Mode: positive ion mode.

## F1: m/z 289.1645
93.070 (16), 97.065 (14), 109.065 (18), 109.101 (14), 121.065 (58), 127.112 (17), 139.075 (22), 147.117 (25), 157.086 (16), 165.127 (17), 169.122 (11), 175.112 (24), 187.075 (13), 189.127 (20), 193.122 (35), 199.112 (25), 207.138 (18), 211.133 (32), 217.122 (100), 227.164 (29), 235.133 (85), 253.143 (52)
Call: Ion C14H25O6+, likely [M+H]+ of C14H24O6; structure open. (p = 0.98). Elutes at 3.2 min.
Assigned peaks: 93.070 C7H9+ | 97.065 C6H9O+ | 109.065 C7H9O+ | 109.101 C8H13+ | 121.065 C8H9O+ | 127.112 C8H15O+ | 139.075 C8H11O2+ | 147.117 C11H15+ | 157.086 C8H13O3+ | 165.127 C11H17O+ | 169.122 C10H17O2+ | 175.112 C12H15O+ | 187.075 C12H11O2+ | 189.127 C13H17O+ | 193.122 C12H17O2+ (loss of C2H8O4) | 199.112 C14H15O+ (loss of H10O5) | 207.138 C13H19O2+ (loss of CH6O4) | 211.133 C12H19O3+ (loss of C2H6O3) | 217.122 C14H17O2+ (loss of H8O4) | 227.164 C13H23O3+ (loss of CH2O3) | 235.133 C14H19O3+ (loss of 3 H2O) | 253.143 C14H21O4+ (loss of 2 H2O)
Candidates for C14H24O6 [M+H]+, with the chance of each: 3,10-dihydroxy-4,9-dimethyldodec-6-enedioic acid, CC(CC=CCC(C)C(O)CC(=O)O)C(O)CC(=O)O: 0.30 | none of these: 0.70

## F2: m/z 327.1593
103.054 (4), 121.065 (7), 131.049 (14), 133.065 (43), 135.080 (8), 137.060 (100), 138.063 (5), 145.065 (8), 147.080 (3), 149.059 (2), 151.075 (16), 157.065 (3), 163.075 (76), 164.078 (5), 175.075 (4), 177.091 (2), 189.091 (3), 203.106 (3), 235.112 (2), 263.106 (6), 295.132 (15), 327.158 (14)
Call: The ion is C20H23O4+. (p = 1.00). Elutes at 3.3 min.
Assigned peaks: 121.065 C8H9O+ | 131.049 C9H7O+ | 133.065 C9H9O+ | 135.080 C9H11O+ | 137.060 C8H9O2+ | 145.065 C10H9O+ | 151.075 C9H11O2+ | 163.075 C10H11O2+ | 263.106 C18H15O2+ (loss of C2H8O2) | 295.132 C19H19O3+ (loss of CH4O) | 327.158 C20H23O4+ (precursor)

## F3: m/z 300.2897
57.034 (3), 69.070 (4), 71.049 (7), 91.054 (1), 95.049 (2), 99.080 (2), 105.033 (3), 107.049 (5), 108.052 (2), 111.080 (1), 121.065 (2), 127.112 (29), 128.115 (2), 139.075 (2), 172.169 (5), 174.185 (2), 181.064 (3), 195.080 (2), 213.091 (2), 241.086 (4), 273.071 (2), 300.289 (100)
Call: The ion is C18H38NO2+. (p = 0.95). Elutes at 3.6 min.
Assigned peaks: 57.034 C3H5O+ | 69.070 C5H9+ | 71.049 C4H7O+ | 91.054 C7H7+ | 95.049 C6H7O+ | 99.080 C6H11O+ | 111.080 C7H11O+ | 127.112 C8H15O+ | 172.169 C10H22NO+ | 174.185 C10H24NO+ | 300.289 C18H38NO2+ (precursor)

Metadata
Source given for the study: built environment
Instrument: Q Exactive
Study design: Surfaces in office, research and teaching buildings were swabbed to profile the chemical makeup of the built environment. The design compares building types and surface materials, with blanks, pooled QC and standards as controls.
Method: C18 positive ESI Q Exactive Plus
Extract: 50% ethanol
Surface location: garbage_can
Setting: research building
Material: metal surface swab
Data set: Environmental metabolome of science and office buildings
Keywords: built environment
